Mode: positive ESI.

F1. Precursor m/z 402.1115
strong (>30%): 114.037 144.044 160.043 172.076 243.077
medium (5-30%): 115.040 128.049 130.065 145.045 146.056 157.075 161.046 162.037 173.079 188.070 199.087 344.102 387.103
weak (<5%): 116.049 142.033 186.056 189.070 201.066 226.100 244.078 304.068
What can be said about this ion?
Formula C19H19N3O5S, ion [M+H]+. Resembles oxacillin (Cc1onc(-c2ccccc2)c1C(=O)NC1C(=O)N2C1SC(C)(C)C2C(=O)O) but not peak for peak; possibly an isomer. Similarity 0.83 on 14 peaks. It comes off at 290 s.
Annotated peaks: 243.077: C13H11N2O3+ | 199.087: C12H11N2O+ | 188.070: C11H10NO2+ | 186.056: C11H8NO2+ | 172.076: C11H10NO+ | 160.043: C6H10NO2S+ | 144.044: C9H6NO+ | 142.033: C6H8NOS+ | 130.065: C9H8N+ | 128.049: C9H6N+ | 116.049: C8H6N+ | 114.037: C5H8NS+

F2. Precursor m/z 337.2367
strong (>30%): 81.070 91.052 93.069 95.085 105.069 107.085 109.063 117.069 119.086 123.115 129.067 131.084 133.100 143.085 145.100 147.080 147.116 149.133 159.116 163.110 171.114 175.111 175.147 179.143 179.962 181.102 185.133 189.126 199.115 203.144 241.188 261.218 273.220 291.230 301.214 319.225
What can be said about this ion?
Composition C20H33O4+; not identified further. It comes off at 294 s.
Possible structures (probability): Prostaglandin A1, CCCCCC(O)C=CC1C=CC(=O)C1CCCCCCC(=O)O as [M+H]+ (0.48) | CCCCCC(O)C=CC1=C(CCCCCCC(=O)O)CCC1=O as [M+H]+ (0.05) | alprostadil, CCCCCC(O)C=CC1C(O)CC(=O)C1CCCCCCC(=O)O as [M+H-H2O]+ (0.03) | other (0.44)
Annotated peaks: 319.225: C20H31O3+ loss of H2O | 301.214: C20H29O2+ loss of 2 H2O | 291.230: C19H31O2+ loss of CH2O2 | 273.220: C19H29O+ loss of CH2O2 + H2O | 203.144: C14H19O+ | 189.126: C13H17O+ | 185.133: C14H17+ | 181.102: C14H13+ | 179.143: C12H19O+ | 175.147: C13H19+ | 175.111: C12H15O+ | 163.110: C11H15O+ | 159.116: C12H15+ | 149.133: C11H17+ | 147.116: C11H15+ | 147.080: C10H11O+ | 143.085: C11H11+ | 133.100: C10H13+ | 119.086: C9H11+ | 117.069: C9H9+ | 109.063: C7H9O+ | 107.085: C8H11+ | 105.069: C8H9+ | 95.085: C7H11+ | 93.069: C7H9+ | 81.070: C6H9+

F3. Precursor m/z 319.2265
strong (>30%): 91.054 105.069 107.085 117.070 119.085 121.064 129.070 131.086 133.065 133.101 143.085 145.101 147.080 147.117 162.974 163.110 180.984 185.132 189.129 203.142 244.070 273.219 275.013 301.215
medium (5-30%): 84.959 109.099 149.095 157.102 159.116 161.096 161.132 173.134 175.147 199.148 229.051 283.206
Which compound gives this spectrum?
Composition C20H31O3+; not identified further. Possibly an in-source product of F2. It comes off at 295 s.
Annotated peaks: 301.215: C20H29O2+ loss of H2O | 283.206: C20H27O+ loss of 2 H2O | 273.219: C19H29O+ loss of CH2O2 | 203.142: C14H19O+ | 199.148: C15H19+ | 189.129: C13H17O+ | 185.132: C14H17+ | 175.147: C13H19+ | 163.110: C11H15O+ | 161.132: C12H17+ | 161.096: C11H13O+ | 159.116: C12H15+ | 157.102: C12H13+ | 147.117: C11H15+ | 147.080: C10H11O+ | 145.101: C11H13+ | 143.085: C11H11+ | 133.101: C10H13+ | 133.065: C9H9O+ | 131.086: C10H11+ | 129.070: C10H9+ | 121.064: C8H9O+ | 119.085: C9H11+ | 117.070: C9H9+ | 107.085: C8H11+ | 105.069: C8H9+ | 91.054: C7H7+

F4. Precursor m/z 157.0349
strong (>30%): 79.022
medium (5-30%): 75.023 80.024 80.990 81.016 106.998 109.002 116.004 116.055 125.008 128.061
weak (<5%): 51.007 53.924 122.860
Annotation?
Composition C4H13O2S2+; not identified further. It comes off at 297 s.
Annotated peaks: 125.008: C3H9OS2+ loss of CH4O | 106.998: C3H7S2+ loss of CH6O2 | 79.022: C2H7OS+ loss of C2H6OS

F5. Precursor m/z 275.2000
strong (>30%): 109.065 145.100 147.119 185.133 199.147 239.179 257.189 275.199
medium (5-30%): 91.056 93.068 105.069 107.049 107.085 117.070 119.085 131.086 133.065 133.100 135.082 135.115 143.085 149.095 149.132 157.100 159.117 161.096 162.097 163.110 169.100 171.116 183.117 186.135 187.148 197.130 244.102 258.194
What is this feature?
Composition C18H27O2+; not identified further. It comes off at 299 s.
Annotated peaks: 275.199: C18H27O2+ (precursor) | 257.189: C18H25O+ loss of H2O | 239.179: C18H23+ loss of 2 H2O | 199.147: C15H19+ loss of C3H8O2 | 187.148: C14H19+ loss of C4H8O2 | 185.133: C14H17+ loss of C4H10O2 | 171.116: C13H15+ | 161.096: C11H13O+ | 159.117: C12H15+ | 157.100: C12H13+ | 149.132: C11H17+ | 149.095: C10H13O+ | 145.100: C11H13+ | 143.085: C11H11+ | 135.115: C10H15+ | 133.100: C10H13+ | 133.065: C9H9O+ | 131.086: C10H11+ | 119.085: C9H11+ | 117.070: C9H9+ | 109.065: C7H9O+ | 107.085: C8H11+ | 107.049: C7H7O+ | 105.069: C8H9+

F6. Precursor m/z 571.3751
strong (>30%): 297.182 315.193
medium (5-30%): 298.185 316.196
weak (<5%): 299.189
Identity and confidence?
Composition C36H52NaO4+; not identified further. It comes off at 300 s.
Annotated peaks: 297.182: C18H26NaO2+

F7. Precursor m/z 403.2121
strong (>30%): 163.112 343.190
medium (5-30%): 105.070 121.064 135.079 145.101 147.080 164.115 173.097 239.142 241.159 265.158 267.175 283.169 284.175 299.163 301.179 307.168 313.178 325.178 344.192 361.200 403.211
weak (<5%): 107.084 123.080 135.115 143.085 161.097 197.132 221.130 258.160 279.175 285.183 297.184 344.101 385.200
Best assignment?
Composition C23H31O6+; not identified further. Likely class: Steroids and steroid derivatives. It comes off at 305 s.
Annotated peaks: 403.211: C23H31O6+ (precursor) | 361.200: C21H29O5+ loss of C2H2O | 343.190: C21H27O4+ loss of C2H4O2 | 325.178: C21H25O3+ loss of C2H6O3 | 313.178: C20H25O3+ loss of C3H6O3 | 307.168: C21H23O2+ loss of C2H8O4 | 301.179: C19H25O3+ | 299.163: C19H23O3+ | 285.183: C19H25O2+ | 283.169: C19H23O2+ | 267.175: C19H23O+ | 265.158: C19H21O+ | 241.159: C17H21O+ | 239.142: C17H19O+ | 197.132: C15H17+ | 173.097: C12H13O+ | 163.112: C11H15O+ | 161.097: C11H13O+ | 147.080: C10H11O+ | 145.101: C11H13+ | 143.085: C11H11+ | 135.079: C9H11O+ | 121.064: C8H9O+ | 107.084: C8H11+ | 105.070: C8H9+

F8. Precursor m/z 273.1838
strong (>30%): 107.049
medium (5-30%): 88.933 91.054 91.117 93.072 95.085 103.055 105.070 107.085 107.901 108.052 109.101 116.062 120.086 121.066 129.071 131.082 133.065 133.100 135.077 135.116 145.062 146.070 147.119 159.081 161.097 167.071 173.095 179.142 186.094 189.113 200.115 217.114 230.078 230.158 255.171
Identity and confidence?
Composition C18H25O2+; not identified further. It comes off at 310 s.
Annotated peaks: 179.142: C12H19O+ loss of C6H6O | 173.095: C12H13O+ | 161.097: C11H13O+ | 159.081: C11H11O+ | 135.116: C10H15+ | 133.100: C10H13+ | 133.065: C9H9O+ | 129.071: C10H9+ | 121.066: C8H9O+ | 109.101: C8H13+ | 107.085: C8H11+ | 107.049: C7H7O+ | 105.070: C8H9+ | 103.055: C8H7+ | 95.085: C7H11+ | 91.054: C7H7+

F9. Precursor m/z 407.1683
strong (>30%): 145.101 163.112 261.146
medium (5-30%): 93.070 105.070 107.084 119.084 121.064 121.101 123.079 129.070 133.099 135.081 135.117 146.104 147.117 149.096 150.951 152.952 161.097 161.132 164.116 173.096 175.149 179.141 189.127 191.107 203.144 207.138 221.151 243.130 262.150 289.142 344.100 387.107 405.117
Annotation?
C19H28O8, [M+Na]+: Artesunate or an isomer (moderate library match). CC1CCC2C(C)C(OC(=O)CCC(=O)O)OC3OC4(C)CCC1C32OO4. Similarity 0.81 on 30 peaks. It comes off at 337 s.
Annotated peaks: 261.146: C14H22NaO3+ | 221.151: C12H22NaO2+ | 207.138: C13H19O2+ | 203.144: C14H19O+ | 191.107: C12H15O2+ | 189.127: C13H17O+ | 179.141: C10H20NaO+ | 175.149: C13H19+ | 173.096: C12H13O+ | 163.112: C11H15O+ | 161.132: C12H17+ | 161.097: C11H13O+ | 149.096: C10H13O+ | 147.117: C11H15+ | 145.101: C11H13+ | 135.117: C10H15+ | 123.079: C6H12NaO+ | 121.101: C9H13+ | 121.064: C8H9O+ | 105.070: C8H9+ | 93.070: C7H9+

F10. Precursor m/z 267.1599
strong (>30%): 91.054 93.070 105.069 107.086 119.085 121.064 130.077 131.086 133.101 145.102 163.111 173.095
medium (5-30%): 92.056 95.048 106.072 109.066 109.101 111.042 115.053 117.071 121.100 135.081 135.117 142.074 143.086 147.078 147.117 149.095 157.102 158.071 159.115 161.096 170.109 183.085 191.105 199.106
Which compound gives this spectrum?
Composition C15H23O4+; not identified further. It comes off at 337 s.
Annotated peaks: 191.105: C12H15O2+ loss of C3H8O2 | 173.095: C12H13O+ loss of C3H10O3 | 163.111: C11H15O+ | 161.096: C11H13O+ | 159.115: C12H15+ | 157.102: C12H13+ | 149.095: C10H13O+ | 147.117: C11H15+ | 145.102: C11H13+ | 143.086: C11H11+ | 135.117: C10H15+ | 135.081: C9H11O+ | 133.101: C10H13+ | 131.086: C10H11+ | 121.100: C9H13+ | 121.064: C8H9O+ | 119.085: C9H11+ | 117.071: C9H9+ | 115.053: C9H7+ | 109.101: C8H13+ | 109.066: C7H9O+ | 107.086: C8H11+ | 105.069: C8H9+ | 95.048: C6H7O+ | 93.070: C7H9+ | 91.054: C7H7+

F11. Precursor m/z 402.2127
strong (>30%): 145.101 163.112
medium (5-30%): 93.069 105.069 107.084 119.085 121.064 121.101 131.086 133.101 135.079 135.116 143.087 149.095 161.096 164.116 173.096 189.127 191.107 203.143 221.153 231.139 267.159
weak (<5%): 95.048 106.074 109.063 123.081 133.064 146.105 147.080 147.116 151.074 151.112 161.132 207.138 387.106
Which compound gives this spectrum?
[M+NH4]+ of Artesunate (C19H28O8); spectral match. CC1CCC2C(C)C(OC(=O)CCC(=O)O)OC3OC4(C)CCC1C32OO4. It comes off at 337 s.
Annotated peaks: 267.159: C15H23O4+ | 221.153: C14H21O2+ | 207.138: C13H19O2+ | 203.143: C14H19O+ | 191.107: C12H15O2+ | 189.127: C13H17O+ | 173.096: C12H13O+ | 163.112: C11H15O+ | 161.132: C12H17+ | 161.096: C11H13O+ | 151.112: C10H15O+ | 149.095: C10H13O+ | 147.116: C11H15+ | 145.101: C11H13+ | 143.087: C11H11+ | 135.116: C10H15+ | 133.101: C10H13+ | 131.086: C10H11+ | 123.081: C8H11O+ | 121.101: C9H13+ | 121.064: C8H9O+ | 119.085: C9H11+ | 109.063: C7H9O+ | 107.084: C8H11+ | 105.069: C8H9+ | 95.048: C6H7O+ | 93.069: C7H9+

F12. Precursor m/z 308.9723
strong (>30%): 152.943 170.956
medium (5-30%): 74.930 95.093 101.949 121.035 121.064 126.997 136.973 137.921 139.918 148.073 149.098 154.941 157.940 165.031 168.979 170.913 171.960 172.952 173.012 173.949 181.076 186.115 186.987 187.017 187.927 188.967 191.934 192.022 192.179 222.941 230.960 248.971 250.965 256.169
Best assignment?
No annotation. It comes off at 340 s.

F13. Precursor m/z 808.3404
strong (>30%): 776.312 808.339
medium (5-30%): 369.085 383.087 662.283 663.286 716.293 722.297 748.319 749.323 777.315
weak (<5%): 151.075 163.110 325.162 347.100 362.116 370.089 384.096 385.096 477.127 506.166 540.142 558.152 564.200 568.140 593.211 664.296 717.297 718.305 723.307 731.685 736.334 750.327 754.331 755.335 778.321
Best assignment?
[M+Na]+ of C43H51N3O11: Rifaximin, COC1C=COC2(C)Oc3c(C)c(O)c4c(O)c(c5c(nc6cc(C)ccn65)c4c3C2=O)NC(=O)C(C)=CC=CC(C)C(O)C(C)C(O)C(C)C(OC(C)=O)C1C, or an isomer much like it. It comes off at 345 s.
Possible structures for C43H51N3O11 [M+Na]+ (probability): Rifaximin, COC1C=COC2(C)Oc3c(C)c(O)c4c(O)c(c5c(nc6cc(C)ccn65)c4c3C2=O)NC(=O)C(C)=CC=CC(C)C(O)C(C)C(O)C(C)C(OC(C)=O)C1C (0.35) | COC1C=COC2(C)Oc3c(C)c(O)c4c(c3C2=O)C(=N)C(Nc2ccccc2)=C(NC(=O)C(C)=CC=CC(C)C(O)C(C)C(O)C(C)C(OC(C)=O)C1C)C4=O (0.06) | CCc1ccn2c(c1)nc1c3c4c5cc(O)c3c(O)c(c12)NC(=O)C(C)=CC=CC(C)C(O)C(C)C(O)C(C)C(OC(C)=O)C(C)C(OC)C=COC(C)(O5)C4=O (0.04) | COC1C=COC2(C)Oc3c(C)c(O)c4c(O)c(c5c(nc6c(C)cccn65)c4c3C2=O)NC(=O)C(C)=CC=CC(C)C(O)C(C)C(O)C(C)C(OC(C)=O)C1C (0.03) | other (0.52)
Annotated peaks: 808.339: C43H51N3NaO11+ (precursor) | 776.312: C42H47N3NaO10+ loss of CH4O | 748.319: C41H47N3NaO9+ loss of C2H4O2 | 662.283: C37H41N3NaO7+ | 151.075: C9H11O2+

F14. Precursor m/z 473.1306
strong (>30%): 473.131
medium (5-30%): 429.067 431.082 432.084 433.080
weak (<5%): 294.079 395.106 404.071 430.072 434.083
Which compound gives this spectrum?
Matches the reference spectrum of Clofazimine. Formula C27H22Cl2N4, ion [M+H]+, structure CC(C)N=c1cc2n(-c3ccc(Cl)cc3)c3ccccc3nc-2cc1Nc1ccc(Cl)cc1. It comes off at 362 s.
Annotated peaks: 473.131: C27H23Cl2N4+ (precursor) | 431.082: C24H17Cl2N4+ loss of C3H6 | 429.067: C24H15Cl2N4+ loss of C3H8 | 404.071: C23H16Cl2N3+ loss of C4H7N

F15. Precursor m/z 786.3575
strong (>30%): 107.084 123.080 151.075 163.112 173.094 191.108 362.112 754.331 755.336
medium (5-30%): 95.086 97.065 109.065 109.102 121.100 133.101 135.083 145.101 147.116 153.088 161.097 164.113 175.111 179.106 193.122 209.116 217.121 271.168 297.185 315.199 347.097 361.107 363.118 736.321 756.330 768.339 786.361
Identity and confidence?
[M+H]+ of C43H51N3O11. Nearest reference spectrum Rifaximin, COC1C=COC2(C)Oc3c(C)c(O)c4c(O)c(c5c(nc6cc(C)ccn65)c4c3C2=O)NC(=O)C(C)=CC=CC(C)C(O)C(C)C(O)C(C)C(OC(C)=O)C1C; the fit is partial, so an isomer is as likely. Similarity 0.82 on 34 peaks. It comes off at 378 s.
Annotated peaks: 786.361: C43H52N3O11+ (precursor) | 754.331: C42H48N3O10+ loss of CH4O | 736.321: C42H46N3O9+ loss of CH6O2 | 362.112: C20H16N3O4+ | 361.107: C22H17O5+ | 347.097: C14H19O10+ | 297.185: C20H25O2+ | 209.116: C12H17O3+ | 193.122: C12H17O2+ | 191.108: C12H15O2+ | 179.106: C11H15O2+ | 175.111: C12H15O+ | 163.112: C11H15O+ | 161.097: C11H13O+ | 153.088: C4H13N2O4+ | 151.075: C9H11O2+ | 147.116: C11H15+ | 145.101: C11H13+ | 133.101: C10H13+ | 123.080: C8H11O+ | 121.100: C9H13+ | 109.102: C8H13+ | 109.065: C7H9O+ | 107.084: C8H11+ | 97.065: C6H9O+ | 95.086: C7H11+

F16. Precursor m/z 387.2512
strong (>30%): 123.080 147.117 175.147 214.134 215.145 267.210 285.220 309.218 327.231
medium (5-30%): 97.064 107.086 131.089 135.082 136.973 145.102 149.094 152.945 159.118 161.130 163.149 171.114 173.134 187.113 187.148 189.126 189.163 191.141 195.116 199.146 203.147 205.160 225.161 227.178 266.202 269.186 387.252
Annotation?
Formula C24H34O4, ion [M+H]+. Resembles Medroxyprogesterone acetate (CC(=O)OC1(C(C)=O)CCC2C3CC(C)C4=CC(=O)CCC4(C)C3CCC21C) but not peak for peak; possibly an isomer. Ambiguous: CC(=O)OC1(C(C)=O)CCC2C3CC(C)=C4CC(=O)CCC4(C)C3CCC21C fits too. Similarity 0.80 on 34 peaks. It comes off at 381 s.
Annotated peaks: 387.252: C24H35O4+ (precursor) | 327.231: C22H31O2+ loss of C2H4O2 | 285.220: C20H29O+ | 267.210: C20H27+ | 227.178: C17H23+ | 215.145: C15H19O+ | 205.160: C14H21O+ | 199.146: C15H19+ | 191.141: C13H19O+ | 189.126: C13H17O+ | 187.148: C14H19+ | 175.147: C13H19+ | 163.149: C12H19+ | 159.118: C12H15+ | 147.117: C11H15+ | 145.102: C11H13+ | 123.080: C8H11O+ | 97.064: C6H9O+

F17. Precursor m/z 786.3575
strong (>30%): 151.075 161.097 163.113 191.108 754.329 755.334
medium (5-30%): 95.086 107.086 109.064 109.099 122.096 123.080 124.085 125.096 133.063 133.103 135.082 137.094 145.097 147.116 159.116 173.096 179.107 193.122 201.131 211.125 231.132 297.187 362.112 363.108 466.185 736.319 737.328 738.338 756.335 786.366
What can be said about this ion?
Level 3: C43H51N3O11 | [M+H]+ | Rifaximin or isomer | COC1C=COC2(C)Oc3c(C)c(O)c4c(O)c(c5c(nc6cc(C)ccn65)c4c3C2=O)NC(=O)C(C)=CC=CC(C)C(O)C(C)C(O)C(C)C(OC(C)=O)C1C. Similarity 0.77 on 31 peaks. It comes off at 408 s.
Annotated peaks: 786.366: C43H52N3O11+ (precursor) | 754.329: C42H48N3O10+ loss of CH4O | 736.319: C42H46N3O9+ loss of CH6O2 | 362.112: C20H16N3O4+ | 297.187: C20H25O2+ | 193.122: C12H17O2+ | 191.108: C12H15O2+ | 179.107: C11H15O2+ | 173.096: C12H13O+ | 163.113: C11H15O+ | 161.097: C11H13O+ | 159.116: C12H15+ | 151.075: C9H11O2+ | 147.116: C11H15+ | 145.097: C6H13N2O2+ | 125.096: C8H13O+ | 123.080: C8H11O+ | 109.064: C7H9O+ | 107.086: C8H11+ | 95.086: C7H11+

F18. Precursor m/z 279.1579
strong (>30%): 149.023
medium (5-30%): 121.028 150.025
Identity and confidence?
Ion C16H23O4+, likely [M+H]+ of C16H22O4; structure open. It comes off at 422 s.
Possible structures for C16H22O4 [M+H]+ (probability): Diisobutyl phthalate, CC(C)COC(=O)c1ccccc1C(=O)OCC(C)C (0.10) | Octyl hydrogen phthalate, CCCCCCCCOC(=O)c1ccccc1C(=O)O (0.10) | Dibutyl phthalate, CCCCOC(=O)c1ccccc1C(=O)OCCCC (0.06) | Butyl isobutyl phthalate, CCCCOC(=O)c1ccccc1C(=O)OCC(C)C (0.04) | other (0.70)
Annotated peaks: 149.023: C8H5O3+ | 121.028: C7H5O2+

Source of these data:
Acquired on: maXis
This injection: material: 137 standards mixture; dose: 5uM; method: maXis, positive mode; run type: standard
Dataset: 137 Standards maXis No Background Positive
